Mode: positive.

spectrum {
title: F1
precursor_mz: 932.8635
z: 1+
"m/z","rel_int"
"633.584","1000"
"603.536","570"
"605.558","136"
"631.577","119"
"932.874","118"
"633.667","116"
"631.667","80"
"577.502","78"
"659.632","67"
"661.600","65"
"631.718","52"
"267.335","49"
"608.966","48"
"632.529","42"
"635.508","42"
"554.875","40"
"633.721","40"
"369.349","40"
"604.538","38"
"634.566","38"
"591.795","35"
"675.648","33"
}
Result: [M+NH4]+ of TG 56:2, C59H110O6 (rule-based lipid annotation). Only the total of carbons and double bonds is known. Elutes at 703 s.
Annotated peaks: 369.349 C27H45+; 659.632 C44H83O3+

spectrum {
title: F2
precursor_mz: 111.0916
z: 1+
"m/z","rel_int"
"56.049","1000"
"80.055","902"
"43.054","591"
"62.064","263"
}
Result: Ion formula C6H11N2+; adduct and structure open. Elutes at 800 s.
Annotated peaks: 43.054 C3H7+; 56.049 C3H6N+

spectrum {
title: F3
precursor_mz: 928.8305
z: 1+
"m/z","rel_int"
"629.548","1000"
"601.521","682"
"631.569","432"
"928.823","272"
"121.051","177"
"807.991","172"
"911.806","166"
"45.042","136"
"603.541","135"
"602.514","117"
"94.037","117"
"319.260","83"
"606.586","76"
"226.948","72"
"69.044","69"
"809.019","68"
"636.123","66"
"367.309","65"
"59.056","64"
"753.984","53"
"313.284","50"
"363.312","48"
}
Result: Ion formula C59H110NO6+; adduct and structure open. Elutes at 664 s.
Annotated peaks: 319.260 C21H35O2+; 602.514 C38H68NO4+; 629.548 C41H73O4+; 911.806 C59H107O6+; 928.823 C59H110NO6+ precursor

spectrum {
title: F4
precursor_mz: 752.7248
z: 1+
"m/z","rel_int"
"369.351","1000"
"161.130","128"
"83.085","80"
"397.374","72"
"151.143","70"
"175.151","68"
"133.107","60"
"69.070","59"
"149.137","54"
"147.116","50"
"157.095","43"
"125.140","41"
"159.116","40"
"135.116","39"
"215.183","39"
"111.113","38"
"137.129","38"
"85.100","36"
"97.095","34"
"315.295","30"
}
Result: [M+NH4]+ of CE 24:1, C51H90O2 (rule-based lipid annotation). Elutes at 721 s.
Annotated peaks: 69.070 C5H9+; 83.085 C6H11+; 147.116 C11H15+; 159.116 C12H15+; 369.351 C27H45+

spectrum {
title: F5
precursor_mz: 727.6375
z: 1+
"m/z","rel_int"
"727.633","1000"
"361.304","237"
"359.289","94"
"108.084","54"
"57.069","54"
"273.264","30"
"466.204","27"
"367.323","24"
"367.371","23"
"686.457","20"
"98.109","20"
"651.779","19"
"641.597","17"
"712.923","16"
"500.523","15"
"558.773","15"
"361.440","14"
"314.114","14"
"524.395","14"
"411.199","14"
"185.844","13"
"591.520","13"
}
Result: Likely formula C49H84O2 ([M+Na]+, ion C49H84NaO2+). Another ion of the same compound would help confirm this. Elutes at 697 s.
Annotated peaks: 57.069 C4H9+; 359.289 C22H40NaO2+; 361.304 C22H42NaO2+; 727.633 C49H84NaO2+ precursor

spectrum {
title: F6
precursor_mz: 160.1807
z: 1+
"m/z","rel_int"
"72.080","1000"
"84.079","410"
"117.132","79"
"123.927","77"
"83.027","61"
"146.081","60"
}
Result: Ion formula C8H22N3+; adduct and structure open. Elutes at 760 s.
Annotated peaks: 72.080 C4H10N+; 84.079 C5H10N+

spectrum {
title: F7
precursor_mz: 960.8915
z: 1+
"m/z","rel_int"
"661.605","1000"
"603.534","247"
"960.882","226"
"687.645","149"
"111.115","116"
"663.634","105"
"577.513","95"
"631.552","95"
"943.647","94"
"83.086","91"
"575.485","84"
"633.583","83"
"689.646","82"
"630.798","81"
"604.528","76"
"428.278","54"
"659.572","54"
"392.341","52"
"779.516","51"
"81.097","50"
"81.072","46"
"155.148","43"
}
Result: [M+NH4]+ of TG 58:2, C61H114O6 (rule-based lipid annotation). Only the total of carbons and double bonds is known. Elutes at 716 s.
Annotated peaks: 83.086 C6H11+; 603.534 C39H71O4+; 604.528 C38H70NO4+; 687.645 C42H87O6+; 960.882 C61H118NO6+ precursor

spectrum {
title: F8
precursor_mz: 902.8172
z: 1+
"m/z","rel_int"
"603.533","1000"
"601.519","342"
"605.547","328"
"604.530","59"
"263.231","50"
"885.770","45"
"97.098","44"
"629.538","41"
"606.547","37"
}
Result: Level 3: TG 54:3 | C57H104O6 | [M+NH4]+. Only the total of carbons and double bonds is known. Elutes at 667 s.
Annotated peaks: 601.519 C39H69O4+; 603.533 C39H71O4+; 604.530 C38H70NO4+; 605.547 C39H73O4+

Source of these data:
Preparation in this study: Urine frozen at -80 C; analysed by Q-TOF LC-MS/MS in positive mode; pooled group samples injected at two volumes.
Run type: pooled QC
Method: Q-TOF LC-MS/MS positive mode
Dataset: Metabolomics Workbench ST000329 - GNPS - Minimal change disease and focal segmental sclerosis in urine
